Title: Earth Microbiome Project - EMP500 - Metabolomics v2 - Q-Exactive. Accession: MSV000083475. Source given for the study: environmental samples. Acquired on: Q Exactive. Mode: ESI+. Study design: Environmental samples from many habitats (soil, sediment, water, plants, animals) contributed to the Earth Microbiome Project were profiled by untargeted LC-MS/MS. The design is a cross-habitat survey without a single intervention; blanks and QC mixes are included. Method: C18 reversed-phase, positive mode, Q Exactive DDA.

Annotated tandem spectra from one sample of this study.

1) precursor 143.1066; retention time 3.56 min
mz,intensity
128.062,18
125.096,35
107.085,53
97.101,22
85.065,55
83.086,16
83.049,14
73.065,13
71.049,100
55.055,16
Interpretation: Ion C8H15O2+, likely [M+H]+ of C8H14O2; structure open. Estimated probability 0.89.
Assigned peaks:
  125.096: C8H13O+ (H2O lost)
  107.085: C8H11+ (2 H2O lost)
  97.101: C7H13+ (CH2O2 lost)
  85.065: C5H9O+ (C3H6O lost)
  83.086: C6H11+ (C2H4O2 lost)
  83.049: C5H7O+ (C3H8O lost)
  73.065: C4H9O+ (C4H6O lost)
  71.049: C4H7O+ (C4H8O lost)
  55.055: C4H7+ (C4H8O2 lost)

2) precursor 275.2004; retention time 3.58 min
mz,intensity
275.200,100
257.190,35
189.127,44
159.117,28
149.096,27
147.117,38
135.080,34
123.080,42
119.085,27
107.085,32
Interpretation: Ion formula C18H27O2+; adduct and structure open. Estimated probability 1.00.
Assigned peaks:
  275.200: C18H27O2+ precursor
  257.190: C18H25O+ (H2O lost)
  189.127: C13H17O+ (C5H10O lost)
  159.117: C12H15+
  149.096: C10H13O+
  147.117: C11H15+
  135.080: C9H11O+
  123.080: C8H11O+
  119.085: C9H11+
  107.085: C8H11+

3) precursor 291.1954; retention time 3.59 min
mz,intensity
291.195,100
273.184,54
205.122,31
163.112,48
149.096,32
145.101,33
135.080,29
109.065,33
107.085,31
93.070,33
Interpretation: Ion formula C18H27O3+; adduct and structure open. Estimated probability 1.00.
Assigned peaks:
  291.195: C18H27O3+ precursor
  273.184: C18H25O2+ (H2O lost)
  205.122: C13H17O2+ (C5H10O lost)
  163.112: C11H15O+
  149.096: C10H13O+
  145.101: C11H13+
  135.080: C9H11O+
  109.065: C7H9O+
  107.085: C8H11+
  93.070: C7H9+

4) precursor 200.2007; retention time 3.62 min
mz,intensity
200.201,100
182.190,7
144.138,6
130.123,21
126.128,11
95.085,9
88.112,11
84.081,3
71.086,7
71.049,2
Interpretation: Ion formula C12H26NO+; adduct and structure open. Estimated probability 1.00.
Assigned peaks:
  200.201: C12H26NO+ precursor
  182.190: C12H24N+ (H2O lost)
  144.138: C8H18NO+ (C4H8 lost)
  130.123: C7H16NO+ (C5H10 lost)
  126.128: C8H16N+ (C4H10O lost)
  95.085: C7H11+
  88.112: C5H14N+
  84.081: C5H10N+
  71.086: C5H11+
  71.049: C4H7O+

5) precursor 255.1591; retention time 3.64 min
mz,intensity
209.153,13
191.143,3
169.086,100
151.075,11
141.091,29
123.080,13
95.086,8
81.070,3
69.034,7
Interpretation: Ion formula C14H23O4+; adduct and structure open. Estimated probability 1.00.
Assigned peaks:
  209.153: C13H21O2+ (CH2O2 lost)
  169.086: C9H13O3+ (C5H10O lost)
  151.075: C9H11O2+
  141.091: C8H13O2+
  123.080: C8H11O+
  95.086: C7H11+
  69.034: C4H5O+

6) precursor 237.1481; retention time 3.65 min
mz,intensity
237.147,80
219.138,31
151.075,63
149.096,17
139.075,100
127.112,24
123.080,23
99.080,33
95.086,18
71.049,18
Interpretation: Ion formula C14H21O3+; adduct and structure open. Estimated probability 1.00.
Assigned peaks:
  237.147: C14H21O3+ precursor
  219.138: C14H19O2+ (H2O lost)
  151.075: C9H11O2+ (C5H10O lost)
  149.096: C10H13O+ (C4H8O2 lost)
  139.075: C8H11O2+ (C6H10O lost)
  127.112: C8H15O+
  123.080: C8H11O+
  99.080: C6H11O+
  95.086: C7H11+
  71.049: C4H7O+

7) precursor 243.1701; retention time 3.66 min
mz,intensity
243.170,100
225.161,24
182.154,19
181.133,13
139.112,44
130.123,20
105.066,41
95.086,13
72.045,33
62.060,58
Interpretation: Ion formula probably C12H23N2O3+. Estimated probability 0.80.
Candidates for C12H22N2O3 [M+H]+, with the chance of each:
  1-(2-hydroxyethyl)-3-(6-oxaspiro[4.5]decan-9-yl)urea, O=C(NCCO)NC1CCOC2(CCCC2)C1 0.14
  not listed 0.86
Assigned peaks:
  243.170: C12H23N2O3+ precursor
  225.161: C12H21N2O2+ (H2O lost)
  182.154: C11H20NO+ (CH3NO2 lost)
  181.133: C10H17N2O+ (C2H6O2 lost)
  139.112: C9H15O+
  130.123: C7H16NO+
  105.066: C3H9N2O2+
  95.086: C7H11+
  72.045: C3H6NO+
  62.060: C2H8NO+

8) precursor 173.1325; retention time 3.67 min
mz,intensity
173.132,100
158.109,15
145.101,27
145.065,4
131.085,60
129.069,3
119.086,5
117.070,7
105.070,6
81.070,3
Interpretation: Ion formula C13H17+; adduct and structure open. Estimated probability 1.00.
Assigned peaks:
  173.132: C13H17+ precursor
  158.109: C12H14+•
  145.101: C11H13+ (C2H4 lost)
  131.085: C10H11+ (C3H6 lost)
  129.069: C10H9+ (C3H8 lost)
  119.086: C9H11+ (C4H6 lost)
  117.070: C9H9+ (C4H8 lost)
  105.070: C8H9+ (C5H8 lost)
  81.070: C6H9+ (C7H8 lost)
